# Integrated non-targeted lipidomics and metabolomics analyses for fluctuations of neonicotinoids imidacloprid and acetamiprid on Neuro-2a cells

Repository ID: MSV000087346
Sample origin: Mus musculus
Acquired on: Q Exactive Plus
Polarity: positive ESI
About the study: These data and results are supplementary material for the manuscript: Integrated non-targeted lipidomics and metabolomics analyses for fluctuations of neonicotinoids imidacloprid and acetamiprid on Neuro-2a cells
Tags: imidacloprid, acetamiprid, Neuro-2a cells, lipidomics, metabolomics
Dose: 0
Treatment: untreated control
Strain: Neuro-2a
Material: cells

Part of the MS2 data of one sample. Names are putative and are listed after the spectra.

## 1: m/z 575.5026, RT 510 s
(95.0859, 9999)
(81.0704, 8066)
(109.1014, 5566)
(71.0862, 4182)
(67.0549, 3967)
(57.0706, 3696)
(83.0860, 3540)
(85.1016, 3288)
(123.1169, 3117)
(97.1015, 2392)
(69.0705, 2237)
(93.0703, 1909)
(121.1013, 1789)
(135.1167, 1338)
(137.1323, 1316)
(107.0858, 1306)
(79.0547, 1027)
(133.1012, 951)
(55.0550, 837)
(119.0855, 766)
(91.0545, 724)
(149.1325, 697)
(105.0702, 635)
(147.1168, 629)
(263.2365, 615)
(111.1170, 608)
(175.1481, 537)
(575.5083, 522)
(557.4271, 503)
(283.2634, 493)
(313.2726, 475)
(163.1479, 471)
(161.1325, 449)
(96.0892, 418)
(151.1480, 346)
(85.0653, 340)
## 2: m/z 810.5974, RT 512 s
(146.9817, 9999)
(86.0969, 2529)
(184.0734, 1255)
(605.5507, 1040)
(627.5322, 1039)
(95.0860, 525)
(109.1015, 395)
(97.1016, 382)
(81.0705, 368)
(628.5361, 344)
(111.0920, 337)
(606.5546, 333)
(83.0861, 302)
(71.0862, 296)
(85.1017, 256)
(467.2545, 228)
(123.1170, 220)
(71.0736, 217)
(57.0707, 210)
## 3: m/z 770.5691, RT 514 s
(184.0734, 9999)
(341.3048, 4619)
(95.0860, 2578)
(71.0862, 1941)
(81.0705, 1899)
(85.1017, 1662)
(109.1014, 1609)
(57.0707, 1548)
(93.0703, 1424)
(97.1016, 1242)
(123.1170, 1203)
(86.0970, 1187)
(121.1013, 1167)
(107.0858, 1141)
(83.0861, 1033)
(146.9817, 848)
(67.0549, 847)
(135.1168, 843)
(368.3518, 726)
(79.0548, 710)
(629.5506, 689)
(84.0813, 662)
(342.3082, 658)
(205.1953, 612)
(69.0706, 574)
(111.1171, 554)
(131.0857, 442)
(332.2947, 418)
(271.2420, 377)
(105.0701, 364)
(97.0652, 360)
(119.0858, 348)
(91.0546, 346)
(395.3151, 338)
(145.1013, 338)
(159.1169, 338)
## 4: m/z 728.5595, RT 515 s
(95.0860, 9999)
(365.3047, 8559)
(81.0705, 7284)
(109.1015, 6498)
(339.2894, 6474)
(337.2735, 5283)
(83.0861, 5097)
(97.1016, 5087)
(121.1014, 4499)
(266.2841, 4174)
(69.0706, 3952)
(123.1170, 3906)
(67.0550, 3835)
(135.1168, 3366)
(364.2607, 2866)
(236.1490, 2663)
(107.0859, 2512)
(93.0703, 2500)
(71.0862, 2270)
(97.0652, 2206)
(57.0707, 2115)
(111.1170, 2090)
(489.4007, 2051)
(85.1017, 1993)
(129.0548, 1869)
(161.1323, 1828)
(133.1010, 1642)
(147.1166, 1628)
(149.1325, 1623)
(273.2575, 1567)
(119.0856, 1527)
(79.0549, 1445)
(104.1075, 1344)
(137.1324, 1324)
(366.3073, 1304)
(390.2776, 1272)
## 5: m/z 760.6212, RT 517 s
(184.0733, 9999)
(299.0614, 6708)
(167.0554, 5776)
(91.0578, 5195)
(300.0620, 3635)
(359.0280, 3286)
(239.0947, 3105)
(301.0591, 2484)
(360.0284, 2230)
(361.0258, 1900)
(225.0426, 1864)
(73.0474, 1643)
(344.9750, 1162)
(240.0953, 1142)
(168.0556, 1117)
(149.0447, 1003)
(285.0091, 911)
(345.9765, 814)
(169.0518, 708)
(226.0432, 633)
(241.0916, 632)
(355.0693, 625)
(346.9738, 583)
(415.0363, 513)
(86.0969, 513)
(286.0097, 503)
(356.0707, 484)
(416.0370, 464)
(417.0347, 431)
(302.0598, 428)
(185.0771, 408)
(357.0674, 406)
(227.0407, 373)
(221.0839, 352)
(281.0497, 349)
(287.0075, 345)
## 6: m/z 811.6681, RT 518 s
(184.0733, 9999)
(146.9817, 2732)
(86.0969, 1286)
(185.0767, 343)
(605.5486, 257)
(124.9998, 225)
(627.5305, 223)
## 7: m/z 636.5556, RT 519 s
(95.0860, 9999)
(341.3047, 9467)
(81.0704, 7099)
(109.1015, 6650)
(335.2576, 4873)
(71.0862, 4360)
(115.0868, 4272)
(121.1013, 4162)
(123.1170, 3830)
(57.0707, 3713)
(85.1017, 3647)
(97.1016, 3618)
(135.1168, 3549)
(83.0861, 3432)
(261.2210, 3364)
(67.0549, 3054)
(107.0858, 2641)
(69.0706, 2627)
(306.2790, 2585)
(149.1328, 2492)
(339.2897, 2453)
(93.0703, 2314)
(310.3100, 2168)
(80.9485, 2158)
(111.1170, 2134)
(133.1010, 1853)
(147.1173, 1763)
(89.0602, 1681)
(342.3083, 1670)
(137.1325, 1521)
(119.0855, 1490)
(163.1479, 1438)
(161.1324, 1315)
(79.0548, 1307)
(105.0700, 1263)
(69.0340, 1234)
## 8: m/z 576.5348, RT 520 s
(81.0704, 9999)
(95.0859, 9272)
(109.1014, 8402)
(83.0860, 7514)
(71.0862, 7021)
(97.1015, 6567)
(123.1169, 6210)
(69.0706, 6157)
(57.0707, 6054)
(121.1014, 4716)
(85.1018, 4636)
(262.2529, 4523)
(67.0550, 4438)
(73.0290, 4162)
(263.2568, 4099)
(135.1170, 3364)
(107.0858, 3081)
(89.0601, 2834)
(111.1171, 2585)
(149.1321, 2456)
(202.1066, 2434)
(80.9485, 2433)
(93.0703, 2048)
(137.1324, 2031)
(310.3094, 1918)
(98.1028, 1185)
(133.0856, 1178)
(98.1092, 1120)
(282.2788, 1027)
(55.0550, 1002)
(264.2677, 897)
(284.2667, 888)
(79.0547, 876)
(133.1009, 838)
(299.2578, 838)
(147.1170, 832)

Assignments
1 (575.5026): Ion formula C37H67O4+; adduct and structure open. Likely class: Glycerolipids. (p = 1.00).
Annotated peaks: 575.5083 = precursor; 283.2634 = C18H35O2+; 175.1481 = C13H19+; 163.1479 = C12H19+; 161.1325 = C12H17+; 149.1325 = C11H17+; 147.1168 = C11H15+; 137.1323 = C10H17+; 135.1167 = C10H15+; 133.1012 = C10H13+; 119.0855 = C9H11+; 111.1170 = C8H15+; 109.1014 = C8H13+; 107.0858 = C8H11+; 105.0702 = C8H9+; 97.1015 = C7H13+; 95.0859 = C7H11+; 93.0703 = C7H9+; 91.0545 = C7H7+; 85.1016 = C6H13+; 83.0860 = C6H11+; 81.0704 = C6H9+; 79.0547 = C6H7+; 71.0862 = C5H11+; 69.0705 = C5H9+; 67.0549 = C5H7+; 57.0706 = C4H9+; 55.0550 = C4H7+
2 (810.5974): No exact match. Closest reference: PC 34:1 ([M+Na]+ 782.5670), shifted by +28.0313 (+C2H4). Ion C44H86NNaO8P+, neutral C44H86NO8P. Reads as C2H4 more (chain two carbons longer, or two methyls). The link is tentative.
Annotated peaks: 627.5322 = C39H72NaO4+; 467.2545 = C23H41NaO6P+; 146.9817 = C2H5NaO4P+; 109.1015 = C8H13+; 97.1016 = C7H13+; 95.0860 = C7H11+; 86.0969 = C5H12N+; 83.0861 = C6H11+; 81.0705 = C6H9+; 71.0862 = C5H11+
3 (770.5691): Ion formula C43H81NO8P+; adduct and structure open. Likely class: Glycerophospholipids.
Annotated peaks: 629.5506 = C41H73O4+; 341.3048 = C21H41O3+; 332.2947 = C22H38NO+; 205.1953 = C15H25+; 184.0734 = C5H15NO4P+; 135.1168 = C10H15+; 131.0857 = C10H11+; 111.1171 = C8H15+; 109.1014 = C8H13+; 107.0858 = C8H11+; 97.1016 = C7H13+; 95.0860 = C7H11+; 93.0703 = C7H9+; 86.0970 = C5H12N+; 85.1017 = C6H13+; 84.0813 = C5H10N+; 83.0861 = C6H11+; 81.0705 = C6H9+; 79.0548 = C6H7+; 71.0862 = C5H11+; 69.0706 = C5H9+; 67.0549 = C5H7+; 57.0707 = C4H9+
4 (728.5595): C41H79NO7P+; most likely C41H78NO7P as [M+H]+. No structure assigned. (p = 0.96).
Annotated peaks: 390.2776 = C20H41NO4P+; 364.2607 = C22H36O4+•; 339.2894 = C21H39O3+; 337.2735 = C21H37O3+; 273.2575 = C20H33+; 266.2841 = C18H36N+; 161.1323 = C12H17+; 149.1325 = C11H17+; 147.1166 = C11H15+; 137.1324 = C10H17+; 135.1168 = C10H15+; 133.1010 = C10H13+; 129.0548 = C6H9O3+; 119.0856 = C9H11+; 111.1170 = C8H15+; 109.1015 = C8H13+; 107.0859 = C8H11+; 104.1075 = C5H14NO+; 97.1016 = C7H13+; 97.0652 = C6H9O+; 95.0860 = C7H11+; 93.0703 = C7H9+; 85.1017 = C6H13+; 83.0861 = C6H11+; 81.0705 = C6H9+; 79.0549 = C6H7+; 71.0862 = C5H11+; 69.0706 = C5H9+; 67.0550 = C5H7+; 57.0707 = C4H9+
5 (760.6212): Level 3: PC O-35:1 | C43H86NO7P | [M+H]+. Sum composition; the individual chains are not resolved.
Annotated peaks: 184.0733 = C5H15NO4P+; 86.0969 = C5H12N+
6 (811.6681): Lipid SM 42:3;O2 (C47H91N2O6P, [M+H]+); chains and positions are not fixed. (p = 0.94).
Annotated peaks: 184.0733 = C5H15NO4P+; 86.0969 = C5H12N+
7 (636.5556): Ion formula C39H74NO5+; adduct and structure open. Likely class: Glycerolipids. (p = 0.99).
Annotated peaks: 339.2897 = C21H39O3+; 306.2790 = C20H36NO+; 163.1479 = C12H19+; 161.1324 = C12H17+; 149.1328 = C11H17+; 147.1173 = C11H15+; 137.1325 = C10H17+; 135.1168 = C10H15+; 133.1010 = C10H13+; 119.0855 = C9H11+; 111.1170 = C8H15+; 109.1015 = C8H13+; 107.0858 = C8H11+; 105.0700 = C8H9+; 97.1016 = C7H13+; 95.0860 = C7H11+; 93.0703 = C7H9+; 85.1017 = C6H13+; 83.0861 = C6H11+; 81.0704 = C6H9+; 79.0548 = C6H7+; 71.0862 = C5H11+; 69.0706 = C5H9+; 69.0340 = C4H5O+; 67.0549 = C5H7+; 57.0707 = C4H9+
8 (576.5348): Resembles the [M+H-H2O]+ spectrum of DG 34:1 (m/z 577.5190); the precursor differs by +HN -O. That gives C37H70NO3+. Suggests O replaced by NH (such as acid to amide). The link is tentative.
Annotated peaks: 149.1321 = C11H17+; 137.1324 = C10H17+; 135.1170 = C10H15+; 111.1171 = C8H15+; 109.1014 = C8H13+; 107.0858 = C8H11+; 97.1015 = C7H13+; 95.0859 = C7H11+; 93.0703 = C7H9+; 85.1018 = C6H13+; 83.0860 = C6H11+; 81.0704 = C6H9+; 79.0547 = C6H7+; 71.0862 = C5H11+; 69.0706 = C5H9+; 67.0550 = C5H7+; 57.0707 = C4H9+; 55.0550 = C4H7+
